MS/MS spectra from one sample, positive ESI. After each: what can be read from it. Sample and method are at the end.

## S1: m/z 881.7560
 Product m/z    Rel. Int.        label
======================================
     67.0544         0.41      C5H7+
     69.0700         0.31      C5H9+
     71.0857         0.15     C5H11+
     79.0542         0.16      C6H7+
     81.0699         0.44      C6H9+
     83.0855         0.21     C6H11+
     85.1014         0.07     C6H13+
     91.0545         0.07      C7H7+
     93.0699         0.16      C7H9+
     95.0492         0.02     C6H7O+
     95.0856         0.45     C7H11+
     97.1014         0.12     C7H13+
    105.0702         0.05      C8H9+
    107.0857         0.13     C8H11+
    109.1012         0.20     C8H13+
    119.0860         0.03     C9H11+
    121.1013         0.15     C9H13+
    123.1171         0.07     C9H15+
    131.0860         0.03    C10H11+
    135.1173         0.08    C10H15+
    149.1325         0.02    C11H17+
    163.1487         0.02    C12H19+
    552.5096         0.02
    577.5184         0.06
    599.5009         0.22 C37H68NaO4+
    603.5382         0.03
    625.5166         0.14 C39H70NaO4+
    881.7558         1.00 C55H102NaO6+ precursor
Annotation: Likely formula C55H102O6 ([M+Na]+, ion C55H102NaO6+). It comes off at 5.3 min.

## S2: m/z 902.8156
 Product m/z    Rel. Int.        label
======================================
     67.0544         0.43      C5H7+
     69.0700         0.26      C5H9+
     71.0856         0.05     C5H11+
     79.0543         0.15      C6H7+
     81.0700         0.46      C6H9+
     83.0855         0.20     C6H11+
     91.0543         0.06      C7H7+
     93.0699         0.17      C7H9+
     95.0856         0.42     C7H11+
     97.1012         0.09     C7H13+
    107.0856         0.09     C8H11+
    109.1013         0.14     C8H13+
    121.1012         0.14     C9H13+
    123.1168         0.05     C9H15+
    135.1167         0.09    C10H15+
    601.5192         0.15  C39H69O4+
    603.5347         1.00  C39H71O4+
    605.5495         0.17  C39H73O4+
Annotation: Lipid: TG 54:3 (C57H104O6, [M+NH4]+). Sum composition; the individual chains are not resolved. It comes off at 5.3 min.

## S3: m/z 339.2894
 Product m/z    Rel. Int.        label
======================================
     55.0546         0.32      C4H7+
     57.0338         0.14     C3H5O+
     57.0702         0.15      C4H9+
     65.0251         0.02
     67.0544         0.21      C5H7+
     69.0700         0.37      C5H9+
     71.0856         0.03     C5H11+
     79.0543         0.05      C6H7+
     81.0700         0.26      C6H9+
     83.0855         0.25     C6H11+
     93.0702         0.10      C7H9+
     95.0857         0.23     C7H11+
     97.0656         0.05     C6H9O+
     97.1013         0.10     C7H13+
    107.0856         0.07     C8H11+
    109.1015         0.11     C8H13+
    121.1014         0.11     C9H13+
    135.1168         0.06    C10H15+
    155.8067         0.03
    265.2527         0.04 C18H33O+ (loss of C3H6O2)
    265.2849         0.03
    289.1810         0.03
    294.0789         0.03
    315.9303         0.03
    339.2893         1.00 C21H39O3+ precursor
Annotation: Likely formula C21H40O4 ([M+H-H2O]+, ion C21H39O3+). Likely class: Glycerolipids. It comes off at 5.3 min.

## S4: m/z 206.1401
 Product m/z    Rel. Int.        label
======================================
     56.0499         0.22     C3H6N+
     68.0495         0.16     C4H6N+
     81.0447         0.14    C4H5N2+
     83.0604         0.21    C4H7N2+
     95.0604         0.18    C5H7N2+
     97.0762         0.20    C5H9N2+
     98.0713         0.16    C4H8N3+
    107.0602         0.13 C6H7N2+ (loss of C4H9N3)
    109.0760         0.19 C6H9N2+ (loss of C4H7N3)
    110.0715         0.20 C5H8N3+ (loss of C5H8N2)
    112.0872         0.26 C5H10N3+ (loss of C5H6N2)
    116.0529         0.25
    122.0711         0.31 C6H8N3+ (loss of C4H8N2)
    123.0921         0.20 C7H11N2+ (loss of C3H5N3)
    123.9645         0.26
    124.0871         0.40 C6H10N3+ (loss of C4H6N2)
    136.0871         0.14 C7H10N3+ (loss of C3H6N2)
    146.9805         0.13
    148.0866         0.31 C8H10N3+ (loss of C2H6N2)
    151.0981         0.15 C7H11N4+ (loss of C3H5N)
    163.0976         0.29 C8H11N4+ (loss of C2H5N)
    164.0932         0.46 C7H10N5+ (loss of C3H6)
    164.1186         0.16 C9H14N3+ (loss of CH2N2)
    165.1137         0.41 C8H13N4+ (loss of C2H3N)
    179.1292         0.12 C9H15N4+ (loss of HCN)
    189.1140         0.37 C10H13N4+ (loss of NH3)
    191.1433         0.12
    206.1407         1.00 C10H16N5+ precursor
Annotation: Best ion formula, uncertain: C10H16N5+. It comes off at 5.4 min.

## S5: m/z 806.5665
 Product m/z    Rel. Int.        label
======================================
     60.0811         0.06    C3H10N+
     71.0730         0.04
     86.0964         0.36    C5H12N+
    124.9999         0.24   C2H6O4P+
    184.0734         1.00 C5H15NO4P+
Annotation: [M+H]+ of PC 38:6, C46H80NO8P (rule-based lipid annotation). It comes off at 5.4 min.

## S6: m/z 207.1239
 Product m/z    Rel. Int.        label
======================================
     73.0649         0.09     C4H9O+
     83.0603         0.50    C4H7N2+
     84.0443         0.08    C4H6NO+
    107.0605         0.10    C6H7N2+
    115.9643         0.21
    124.0870         0.52 C6H10N3+ (loss of C4H5NO)
    125.0711         0.09 C6H9N2O+ (loss of C4H6N2)
    137.0818         0.11 C6H9N4+ (loss of C4H6O)
    148.0869         0.51 C8H10N3+ (loss of C2H5NO)
    165.1135         1.00 C8H13N4+ (loss of C2H2O)
    166.0975         0.24 C8H12N3O+ (loss of C2H3N)
    190.0975         0.07 C10H12N3O+ (loss of NH3)
    207.1237         0.59 C10H15N4O+ precursor
Annotation: The ion is C10H15N4O+. It comes off at 5.5 min.

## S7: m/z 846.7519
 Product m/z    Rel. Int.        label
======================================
     67.0544         0.85      C5H7+
     69.0700         0.42      C5H9+
     71.0857         0.23     C5H11+
     79.0543         0.33      C6H7+
     81.0699         1.00      C6H9+
     83.0856         0.28     C6H11+
     85.1012         0.12     C6H13+
     86.0963         0.31    C5H12N+
     91.0542         0.15      C7H7+
     93.0700         0.32      C7H9+
     95.0855         0.78     C7H11+
     97.1013         0.13     C7H13+
    105.0699         0.11      C8H9+
    107.0856         0.19     C8H11+
    109.1012         0.30     C8H13+
    121.1013         0.20     C9H13+
    123.1167         0.14     C9H15+
    124.9998         0.12
    135.1170         0.11    C10H15+
    149.1323         0.06    C11H17+
    184.0735         0.61  C9H12O4+•
    547.4724         0.33  C35H63O4+
    549.4882         0.71  C35H65O4+
    573.4869         0.69  C37H65O4+
    575.5029         0.74  C37H67O4+
    601.5205         0.17  C39H69O4+
Annotation: Formula only (level 4): ion C53H100NO6+; adduct uncertain. It comes off at 5.5 min.

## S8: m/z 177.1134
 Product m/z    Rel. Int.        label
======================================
     54.0341         0.07     C3H4N+
     56.0498         0.03     C3H6N+
     68.0496         0.08     C4H6N+
     81.0446         0.03 C4H5N2+ (loss of C5H8N2)
     83.0604         0.02 C4H7N2+ (loss of C5H6N2)
     93.0449         0.06 C5H5N2+ (loss of C4H8N2)
     95.0604         0.22 C5H7N2+ (loss of C4H6N2)
     96.0682         0.03
     97.0761         0.05 C5H9N2+ (loss of C4H4N2)
    107.0605         0.03 C6H7N2+ (loss of C3H6N2)
    108.0556         0.03 C5H6N3+ (loss of C4H7N)
    109.0764         0.12 C6H9N2+ (loss of C3H4N2)
    110.0714         0.03 C5H8N3+ (loss of C4H5N)
    111.0915         0.03 C6H11N2+ (loss of C3H2N2)
    119.0604         0.06 C7H7N2+ (loss of C2H6N2)
    120.0557         0.02 C6H6N3+ (loss of C3H7N)
    122.0713         0.14 C6H8N3+ (loss of C3H5N)
    134.0711         0.10 C7H8N3+ (loss of C2H5N)
    135.0663         0.07 C6H7N4+ (loss of C3H6)
    135.0916         0.03 C8H11N2+ (loss of CH2N2)
    136.0486         0.21
    136.0871         0.35 C7H10N3+ (loss of C2H3N)
    137.0949         0.15  C7H11N3+•
    148.0870         0.02 C8H10N3+ (loss of CH3N)
    149.0821         0.03 C7H9N4+ (loss of C2H4)
    150.1027         0.08 C8H12N3+ (loss of HCN)
    160.0869         0.08 C9H10N3+ (loss of NH3)
    177.1136         1.00 C9H13N4+ precursor
Annotation: The ion is C9H13N4+. It comes off at 5.5 min.

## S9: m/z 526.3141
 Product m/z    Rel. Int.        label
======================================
     55.0546         0.05      C4H7+
     57.0337         0.06     C3H5O+
     57.0702         0.34      C4H9+
     60.0447         0.18    C2H6NO+
     67.0544         0.06      C5H7+
     69.0700         0.06      C5H9+
     71.0856         0.19     C5H11+
     81.0700         0.09      C6H9+
     83.0855         0.06     C6H11+
     85.1012         0.12     C6H13+
     86.0963         0.08    C5H12N+
     88.0393         0.73   C3H6NO2+
     95.0856         0.14     C7H11+
     97.1013         0.04     C7H13+
     98.9842         0.42     H4O4P+
    106.0499         0.32   C3H8NO3+
    109.1011         0.07     C8H13+
    155.0104         0.28   C3H8O5P+
    173.0210         0.04  C3H10O6P+
    341.3050         1.00  C21H41O3+
    354.3004         0.12 C21H40NO3+
    421.2712         0.21 C21H42O6P+
Annotation: [M+H]+ of LPS 18:0, C24H48NO9P. It comes off at 5.6 min.

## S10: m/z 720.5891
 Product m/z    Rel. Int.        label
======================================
     60.0811         0.06    C3H10N+
     86.0964         0.32    C5H12N+
    124.9999         0.23   C2H6O4P+
    184.0734         1.00 C5H15NO4P+
Annotation: Level 3: PC O-32:0 | C40H82NO7P | [M+H]+. Sum composition; the individual chains are not resolved. It comes off at 5.7 min.

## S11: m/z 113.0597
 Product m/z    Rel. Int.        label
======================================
     53.0026         0.03 C3HO+ (loss of C3H8O)
     69.0336         0.73 C4H5O+ (loss of C2H4O)
     70.0288         0.17
     90.0007         0.11
     96.0080         0.12
    113.0597         1.00 C6H9O2+ precursor
Annotation: The ion is C6H9O2+. It comes off at 5.8 min.
Candidates for C6H10O3 [M+H-H2O]+, with the chance of each: (Hydroxyethyl)methacrylate, C=C(C)C(=O)OCCO (37%); other (63%)

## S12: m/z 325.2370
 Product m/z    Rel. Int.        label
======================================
     55.0546         0.17      C4H7+
     67.0543         0.11      C5H7+
     69.0699         0.10      C5H9+
     71.0855         0.14     C5H11+
     79.0542         0.05      C6H7+
     81.0700         0.16      C6H9+
     83.0857         0.08     C6H11+
     84.9595         0.11
     91.0544         0.04      C7H7+
     93.0701         0.09      C7H9+
     95.0856         0.09     C7H11+
     97.1013         0.08     C7H13+
    109.1011         0.05     C8H13+
    125.0960         0.08    C8H13O+
    151.1113         0.04   C10H15O+
    275.2005         0.08 C18H27O2+ (loss of CH6O2)
    293.2112         1.00 C18H29O3+ (loss of CH4O)
    307.2269         0.10 C19H31O3+ (loss of H2O)
Annotation: The ion is C19H33O4+. It comes off at 6.0 min.

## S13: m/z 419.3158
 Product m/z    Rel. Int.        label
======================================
     57.0702         0.46      C4H9+
     71.0856         0.85     C5H11+
     85.1012         0.43     C6H13+
    149.0234         1.00    C8H5O3+
Annotation: Level 4: C26H42O4 | [M+H]+. It comes off at 6.1 min.

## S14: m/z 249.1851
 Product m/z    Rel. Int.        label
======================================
     55.9348         0.16
     57.0702         0.17      C4H9+
     67.0543         0.07      C5H7+
     69.0701         0.02      C5H9+
     79.0542         0.06      C6H7+
     81.0699         0.09      C6H9+
     83.0856         0.02     C6H11+
     84.9596         0.06
     93.0700         0.03      C7H9+
     95.0494         0.02     C6H7O+
     95.0853         0.08     C7H11+
    105.0699         0.05      C8H9+
    107.0856         0.03     C8H11+
    109.1009         0.02     C8H13+
    121.1012         0.02     C9H13+
    128.9505         0.02
    132.9582         0.03
    135.1167         0.03    C10H15+
    137.0597         0.09    C8H9O2+
    161.1323         0.02 C12H17+ (loss of C4H8O2)
    169.0516         0.02
    176.9720         0.03
    193.1227         0.34 C12H17O2+ (loss of C4H8)
    197.9041         0.05
    225.9148         0.02
    231.1405         0.02
    231.1730         0.02
    249.1851         1.00 C16H25O2+ precursor
Annotation: Likely formula C16H24O2 ([M+H]+, ion C16H25O2+). It comes off at 6.5 min.
Candidates for C16H24O2 [M+H]+, with the chance of each: 3',5'-Bis(tert-butyl)-4'-hydroxyacetophenone, CC(=O)c1cc(C(C)(C)C)c(O)c(C(C)(C)C)c1 (40%); 1-(3,5-ditert-butyl-2-hydroxyphenyl)ethanone, CC(=O)c1cc(C(C)(C)C)cc(C(C)(C)C)c1O (3%); other (57%)

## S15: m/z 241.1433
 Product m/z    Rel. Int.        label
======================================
     55.0546         0.62      C4H7+
     57.0338         0.28     C3H5O+
     57.0702         0.62      C4H9+
     67.0543         0.71      C5H7+
     69.0701         0.85      C5H9+
     79.0542         0.53      C6H7+
     81.0699         1.00      C6H9+
     83.0490         0.35     C5H7O+
     83.0856         0.54     C6H11+
     91.0542         0.27      C7H7+
     93.0699         0.81      C7H9+
     95.0854         0.93     C7H11+
     97.0650         0.44     C6H9O+
    107.0860         0.48     C8H11+
    109.1014         0.40     C8H13+
    121.1011         0.82     C9H13+
    135.1169         0.46    C10H15+
    145.1013         0.28 C11H13+ (loss of C2H8O4)
    149.1327         0.17 C11H17+ (loss of C2H4O4)
    163.1118         0.39 C11H15O+ (loss of C2H6O3)
    176.9334         0.33
    184.9696         0.29
    194.9434         0.87
    205.1954         0.34
    209.1178         0.16 C12H17O3+ (loss of CH4O)
    217.9589         0.69
    223.1694         0.27
    227.1286         0.34 C12H19O4+ (loss of CH2)
Annotation: The ion is C13H21O4+. It comes off at 6.6 min.

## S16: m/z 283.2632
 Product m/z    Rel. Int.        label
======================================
     55.0545         0.73      C4H7+
     57.0702         0.99      C4H9+
     67.0543         0.60      C5H7+
     69.0700         1.00      C5H9+
     71.0856         0.56     C5H11+
     79.0541         0.36      C6H7+
     81.0699         0.84      C6H9+
     83.0855         0.58     C6H11+
     85.1011         0.40     C6H13+
     93.0699         0.56      C7H9+
     95.0856         0.73     C7H11+
     97.0649         0.34     C6H9O+
     97.1013         0.45     C7H13+
    107.0856         0.30     C8H11+
    109.1011         0.41     C8H13+
    111.0804         0.23    C7H11O+
    121.1010         0.43     C9H13+
    123.1165         0.15     C9H15+
    125.0965         0.24    C8H13O+
    135.1167         0.45    C10H15+
    139.1117         0.19    C9H15O+
    149.1320         0.30    C11H17+
    151.0614         0.47
    163.1481         0.21
    208.8832         0.27
    241.8838         0.20
    247.2422         0.42 C18H31+ (loss of 2 H2O)
    265.2522         0.31 C18H33O+ (loss of H2O)
Annotation: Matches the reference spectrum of FA 18:1: C18H34O2, ion [M+H]+. Double-bond position and branching are not determined. It comes off at 6.8 min.

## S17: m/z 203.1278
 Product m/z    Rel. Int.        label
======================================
     55.0546         0.84      C4H7+
     55.9347         0.34
     67.0543         0.37      C5H7+
     69.0700         0.32      C5H9+
     72.9371         0.19
     79.0543         0.32      C6H7+
     81.0700         0.30      C6H9+
     83.0856         0.51     C6H11+
     84.9598         0.35
     89.9401         0.18
     91.0543         0.23      C7H7+
     93.0700         0.19      C7H9+
     97.1012         0.83     C7H13+
    105.0701         0.19 C8H9+ (loss of C2H10O4)
    107.0858         0.47 C8H11+ (loss of C2H8O4)
    107.9504         0.24
    125.0962         1.00 C8H13O+ (loss of C2H6O3)
    128.9507         0.45
    130.9665         0.89
    130.9816         0.15
    133.1013         0.10
    133.9748         0.21
    135.0805         0.15 C9H11O+ (loss of CH8O3)
    148.9770         0.38
    153.0913         0.17 C9H13O2+ (loss of CH6O2)
    156.9978         0.10
    185.0975         0.15
    203.1273         0.36 C10H19O4+ precursor
Annotation: Likely formula C10H18O4 ([M+H]+, ion C10H19O4+). It comes off at 6.8 min.
Candidates for C10H18O4 [M+H]+, with the chance of each: COC(=O)CCCCCCCC(=O)O (39%); Sebacic acid, O=C(O)CCCCCCCCC(=O)O (21%); other (40%)

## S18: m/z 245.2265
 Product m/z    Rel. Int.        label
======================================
     55.0546         0.09      C4H7+
     57.0702         0.09      C4H9+
     67.0544         0.24      C5H7+
     69.0700         0.11      C5H9+
     79.0542         0.18      C6H7+
     81.0699         0.28      C6H9+
     91.0542         0.25      C7H7+
     93.0699         0.20      C7H9+
     95.0856         0.26     C7H11+
    105.0700         0.23      C8H9+
    107.0856         0.14     C8H11+
    109.1012         0.13     C8H13+
    113.0346         0.16
    119.0856         0.25     C9H11+
    121.1012         0.20     C9H13+
    133.1013         0.27    C10H13+
    135.1170         0.10    C10H15+
    147.1168         0.20 C11H15+ (loss of C7H14)
    149.1326         0.08 C11H17+ (loss of C7H12)
    161.1326         0.16 C12H17+ (loss of C6H12)
    163.1481         0.07 C12H19+ (loss of C6H10)
    164.9849         0.09
    170.9136         0.09
    175.1483         0.13 C13H19+ (loss of C5H10)
    189.1633         0.08 C14H21+ (loss of C4H8)
    198.9889         0.06
    216.8908         0.08
    245.2266         1.00 C18H29+ precursor
Annotation: The ion is C18H29+. It comes off at 7.0 min.

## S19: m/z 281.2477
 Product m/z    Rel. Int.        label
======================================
     55.0546         0.73      C4H7+
     57.0702         0.44      C4H9+
     67.0545         0.52      C5H7+
     69.0700         1.00      C5H9+
     71.0855         0.24     C5H11+
     79.0543         0.27      C6H7+
     81.0700         0.79      C6H9+
     83.0855         0.69     C6H11+
     91.0542         0.26      C7H7+
     93.0699         0.43      C7H9+
     95.0855         0.84     C7H11+
     97.1012         0.65     C7H13+
    105.0699         0.26      C8H9+
    107.0857         0.34     C8H11+
    109.1012         0.55     C8H13+
    111.1169         0.27     C8H15+
    119.0855         0.27     C9H11+
    121.1013         0.15     C9H13+
    123.1170         0.23     C9H15+
    133.1012         0.29    C10H13+
    135.1172         0.18    C10H15+
    147.1171         0.21    C11H15+
    149.1328         0.22    C11H17+
    161.1327         0.19
    163.1482         0.15    C12H19+
    179.1434         0.17   C12H19O+
    245.2269         0.45 C18H29+ (loss of 2 H2O)
    263.2371         0.52 C18H31O+ (loss of H2O)
Annotation: FA 18:2, C18H32O2, [M+H]+ (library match). It comes off at 7.1 min.

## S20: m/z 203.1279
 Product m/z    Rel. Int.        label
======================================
     55.0546         0.75      C4H7+
     55.9347         0.18
     67.0544         0.22      C5H7+
     69.0701         0.29      C5H9+
     79.0542         0.37      C6H7+
     81.0700         0.27      C6H9+
     83.0855         0.33     C6H11+
     84.9597         0.18
     89.9399         0.26
     91.0542         0.25      C7H7+
     93.0699         0.21      C7H9+
     95.0855         0.16     C7H11+
     97.1014         0.83     C7H13+
    105.0699         0.23 C8H9+ (loss of C2H10O4)
    107.0855         0.49 C8H11+ (loss of C2H8O4)
    107.9505         0.17
    109.1008         0.15 C8H13+ (loss of C2H6O4)
    119.0857         0.22 C9H11+ (loss of CH8O4)
    125.0961         1.00 C8H13O+ (loss of C2H6O3)
    128.9510         0.41
    130.9667         0.53
    130.9817         0.15
    133.1011         0.18
    135.0803         0.19 C9H11O+ (loss of CH8O3)
    148.9773         0.26
    153.0912         0.16 C9H13O2+ (loss of CH6O2)
    185.1172         0.09 C10H17O3+ (loss of H2O)
    203.1276         0.25 C10H19O4+ precursor
Annotation: Likely formula C10H18O4 ([M+H]+, ion C10H19O4+). It comes off at 7.2 min.
Candidates for C10H18O4 [M+H]+, with the chance of each: COC(=O)CCCCCCCC(=O)O (39%); Sebacic acid, O=C(O)CCCCCCCCC(=O)O (21%); other (40%)

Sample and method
Species: Mus musculus
Instrument: Q Exactive
Preparation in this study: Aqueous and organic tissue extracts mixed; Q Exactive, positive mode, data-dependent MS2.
Run details: material: oesophagus tissue; method: Q Exactive, positive mode, ddMS2; extract: aqueous and organic extracts mixed
Title: Mice GIMap Oesophagus Positive
